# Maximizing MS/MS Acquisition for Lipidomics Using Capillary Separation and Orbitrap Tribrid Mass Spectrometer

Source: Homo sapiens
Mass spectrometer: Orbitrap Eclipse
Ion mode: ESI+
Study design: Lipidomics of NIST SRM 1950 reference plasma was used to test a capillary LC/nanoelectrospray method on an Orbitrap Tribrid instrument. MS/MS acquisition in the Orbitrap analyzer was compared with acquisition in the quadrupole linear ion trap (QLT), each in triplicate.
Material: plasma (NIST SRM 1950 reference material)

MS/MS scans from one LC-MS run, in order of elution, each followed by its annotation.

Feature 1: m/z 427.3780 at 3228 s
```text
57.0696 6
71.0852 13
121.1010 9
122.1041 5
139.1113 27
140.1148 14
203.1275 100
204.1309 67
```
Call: C26H51O4+; most likely C26H50O4 as [M+H]+. No structure assigned. Likely class: Fatty Acyls. Confidence 0.99.
Fragment ions: 57.0696 = C4H9+ | 71.0852 = C5H11+ | 121.1010 = C9H13+ | 139.1113 = C9H15O+ | 203.1275 = C10H19O4+
Chance of each structure for C26H50O4 [M+H]+: 0.30 bis (2ethylhexyl) sebacate, CCCCC(CC)COC(=O)CCCCCCCCC(=O)OCC(CC)CCCC | 0.18 Dioctyl sebacate, CCCCCCCCOC(=O)CCCCCCCCC(=O)OCCCCCCCC | 0.05 bis(6-methylheptyl) decanedioate, CC(C)CCCCCOC(=O)CCCCCCCCC(=O)OCCCCCC(C)C | 0.04 bis(2-ethylhexyl) 2-ethyloctanedioate, CCCCC(CC)COC(=O)CCCCCC(CC)C(=O)OCC(CC)CCCC | 0.43 not listed

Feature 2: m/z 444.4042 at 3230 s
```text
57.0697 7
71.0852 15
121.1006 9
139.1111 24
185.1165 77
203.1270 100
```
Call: C26H54NO4+; most likely C26H50O4 as [M+NH4]+. No structure assigned. Confidence 0.96.
Fragment ions: 57.0697 = C4H9+ | 71.0852 = C5H11+ | 121.1006 = C9H13+ | 139.1111 = C9H15O+ | 185.1165 = C10H17O3+ | 203.1270 = C10H19O4+
Chance of each structure for C26H50O4 [M+NH4]+: 0.22 bis (2ethylhexyl) sebacate, CCCCC(CC)COC(=O)CCCCCCCCC(=O)OCC(CC)CCCC | 0.08 Dioctyl sebacate, CCCCCCCCOC(=O)CCCCCCCCC(=O)OCCCCCCCC | 0.70 not listed

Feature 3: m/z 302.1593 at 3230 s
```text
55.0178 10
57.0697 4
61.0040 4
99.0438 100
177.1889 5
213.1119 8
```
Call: C14H24NO6+; most likely C14H20O6 as [M+NH4]+. No structure assigned. Confidence 0.96.
Fragment ions: 55.0178 = C3H3O+ | 57.0697 = C4H9+ | 99.0438 = C5H7O2+ | 213.1119 = C11H17O4+ (C3H7NO2 lost)

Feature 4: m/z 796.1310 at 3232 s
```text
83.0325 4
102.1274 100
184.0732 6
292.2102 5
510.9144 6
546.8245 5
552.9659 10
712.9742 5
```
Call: No confident match or formula.

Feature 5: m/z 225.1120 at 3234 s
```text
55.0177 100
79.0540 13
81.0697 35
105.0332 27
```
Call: Ion formula C12H17O4+; adduct and structure open. Confidence 0.99.
Fragment ions: 55.0177 = C3H3O+ | 79.0540 = C6H7+ | 81.0697 = C6H9+ | 105.0332 = C7H5O+

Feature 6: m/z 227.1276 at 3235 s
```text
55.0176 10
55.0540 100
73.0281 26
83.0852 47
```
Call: C12H19O4+; most likely C12H18O4 as [M+H]+. No structure assigned. Confidence 0.99.
Fragment ions: 55.0176 = C3H3O+ | 55.0540 = C4H7+ | 73.0281 = C3H5O2+ | 83.0852 = C6H11+
Chance of each structure for C12H18O4 [M+H]+: 0.49 1,6-Bis(acryloyloxy)hexane, C=CC(=O)OCCCCCCOC(=O)C=C | 0.07 (3-methyl-5-prop-2-enoyloxypentyl) prop-2-enoate, C=CC(=O)OCCC(C)CCOC(=O)C=C | 0.04 2-prop-2-enoyloxyhexyl prop-2-enoate, C=CC(=O)OCC(CCCC)OC(=O)C=C | 0.04 5-prop-2-enoyloxyhexyl prop-2-enoate, C=CC(=O)OCCCCC(C)OC(=O)C=C | 0.36 not listed

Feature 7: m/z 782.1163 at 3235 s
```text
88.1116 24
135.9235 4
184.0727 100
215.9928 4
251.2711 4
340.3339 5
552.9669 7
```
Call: No confident match or formula.

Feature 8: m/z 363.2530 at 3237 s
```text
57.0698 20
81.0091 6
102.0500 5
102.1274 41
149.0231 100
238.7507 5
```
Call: Ion formula C22H35O4+; adduct and structure open. Likely class: Benzene and substituted derivatives. Confidence 0.93.
Fragment ions: 57.0698 = C4H9+ | 149.0231 = C8H5O3+
Chance of each structure for C22H34O4 [M+H]+: 0.17 Diisoheptyl phthalate, CC(C)CCCCOC(=O)c1ccccc1C(=O)OCCCCC(C)C | 0.16 Diheptyl phthalate, CCCCCCCOC(=O)c1ccccc1C(=O)OCCCCCCC | 0.04 2-tetradecoxycarbonylbenzoic acid, CCCCCCCCCCCCCCOC(=O)c1ccccc1C(=O)O | 0.04 Hexyl octyl phthalate, CCCCCCCCOC(=O)c1ccccc1C(=O)OCCCCCC | 0.04 2-O-nonyl 1-O-pentyl benzene-1,2-dicarboxylate, CCCCCCCCCOC(=O)c1ccccc1C(=O)OCCCCC | 0.55 not listed

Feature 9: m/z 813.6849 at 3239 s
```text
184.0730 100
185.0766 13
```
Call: Level 3: SM 42:2;O2 | C47H93N2O6P | [M+H]+.
Fragment ions: 184.0730 = C5H15NO4P+

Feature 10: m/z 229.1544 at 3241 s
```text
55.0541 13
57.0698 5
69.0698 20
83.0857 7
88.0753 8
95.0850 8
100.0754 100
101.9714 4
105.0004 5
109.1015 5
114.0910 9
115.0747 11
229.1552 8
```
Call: Best ion formula, uncertain: C11H21N2O3+. Confidence 0.81.
Fragment ions: 55.0541 = C4H7+ | 57.0698 = C4H9+ | 69.0698 = C5H9+ | 83.0857 = C6H11+ | 88.0753 = C4H10NO+ | 95.0850 = C7H11+ | 100.0754 = C5H10NO+ | 109.1015 = C8H13+ | 114.0910 = C6H12NO+ | 115.0747 = C6H11O2+ | 229.1552 = C11H21N2O3+ precursor

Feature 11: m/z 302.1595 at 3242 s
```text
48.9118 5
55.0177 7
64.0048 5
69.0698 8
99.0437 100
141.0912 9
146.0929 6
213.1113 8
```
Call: C14H24NO6+; most likely C14H20O6 as [M+NH4]+. No structure assigned. Confidence 0.95.
Fragment ions: 55.0177 = C3H3O+ | 69.0698 = C5H9+ | 99.0437 = C5H7O2+ | 141.0912 = C8H13O2+ | 213.1113 = C11H17O4+ (C3H7NO2 lost)

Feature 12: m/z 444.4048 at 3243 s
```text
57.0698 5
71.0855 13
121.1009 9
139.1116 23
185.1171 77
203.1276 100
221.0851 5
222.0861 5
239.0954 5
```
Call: Ion formula C26H54NO4+; adduct and structure open. Confidence 1.00.
Fragment ions: 57.0698 = C4H9+ | 71.0855 = C5H11+ | 121.1009 = C9H13+ | 139.1116 = C9H15O+ | 185.1171 = C10H17O3+ | 203.1276 = C10H19O4+

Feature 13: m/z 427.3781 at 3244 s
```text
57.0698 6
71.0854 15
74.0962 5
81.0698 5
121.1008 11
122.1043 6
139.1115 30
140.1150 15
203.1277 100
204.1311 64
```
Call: C26H51O4+; most likely C26H50O4 as [M+H]+. No structure assigned. Likely class: Fatty Acyls. Confidence 0.99.
Fragment ions: 57.0698 = C4H9+ | 71.0854 = C5H11+ | 81.0698 = C6H9+ | 121.1008 = C9H13+ | 139.1115 = C9H15O+ | 203.1277 = C10H19O4+
Chance of each structure for C26H50O4 [M+H]+: 0.30 bis (2ethylhexyl) sebacate, CCCCC(CC)COC(=O)CCCCCCCCC(=O)OCC(CC)CCCC | 0.18 Dioctyl sebacate, CCCCCCCCOC(=O)CCCCCCCCC(=O)OCCCCCCCC | 0.05 bis(6-methylheptyl) decanedioate, CC(C)CCCCCOC(=O)CCCCCCCCC(=O)OCCCCCC(C)C | 0.04 bis(2-ethylhexyl) 2-ethyloctanedioate, CCCCC(CC)COC(=O)CCCCCC(CC)C(=O)OCC(CC)CCCC | 0.43 not listed

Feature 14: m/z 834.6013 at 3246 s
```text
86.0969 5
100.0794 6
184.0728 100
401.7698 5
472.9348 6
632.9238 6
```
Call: Level 3: PC 40:6 | C48H84NO8P | [M+H]+.
Fragment ions: 86.0969 = C5H12N+ | 184.0728 = C5H15NO4P+

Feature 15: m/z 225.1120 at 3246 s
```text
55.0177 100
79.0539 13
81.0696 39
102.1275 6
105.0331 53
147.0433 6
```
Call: Ion formula C12H17O4+; adduct and structure open. Confidence 0.99.
Fragment ions: 55.0177 = C3H3O+ | 79.0539 = C6H7+ | 81.0696 = C6H9+ | 105.0331 = C7H5O+ | 147.0433 = C9H7O2+ (C3H10O2 lost)

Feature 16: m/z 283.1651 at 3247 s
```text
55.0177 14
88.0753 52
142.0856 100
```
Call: Best ion formula, uncertain: C14H23N2O4+. Confidence 0.74.
Fragment ions: 55.0177 = C3H3O+ | 88.0753 = C4H10NO+ | 142.0856 = C7H12NO2+

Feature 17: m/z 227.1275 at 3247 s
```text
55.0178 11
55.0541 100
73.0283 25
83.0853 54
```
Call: C12H19O4+; most likely C12H18O4 as [M+H]+. No structure assigned. Confidence 0.99.
Fragment ions: 55.0178 = C3H3O+ | 55.0541 = C4H7+ | 73.0283 = C3H5O2+ | 83.0853 = C6H11+
Chance of each structure for C12H18O4 [M+H]+: 0.49 1,6-Bis(acryloyloxy)hexane, C=CC(=O)OCCCCCCOC(=O)C=C | 0.07 (3-methyl-5-prop-2-enoyloxypentyl) prop-2-enoate, C=CC(=O)OCCC(C)CCOC(=O)C=C | 0.04 2-prop-2-enoyloxyhexyl prop-2-enoate, C=CC(=O)OCC(CCCC)OC(=O)C=C | 0.04 5-prop-2-enoyloxyhexyl prop-2-enoate, C=CC(=O)OCCCCC(C)OC(=O)C=C | 0.36 not listed

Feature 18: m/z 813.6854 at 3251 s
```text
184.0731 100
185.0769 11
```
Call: Fragments are those of a sphingomyelin. Mass fits SM 42:2;O2, C47H93N2O6P, as [M+H]+.
Fragment ions: 184.0731 = C5H15NO4P+
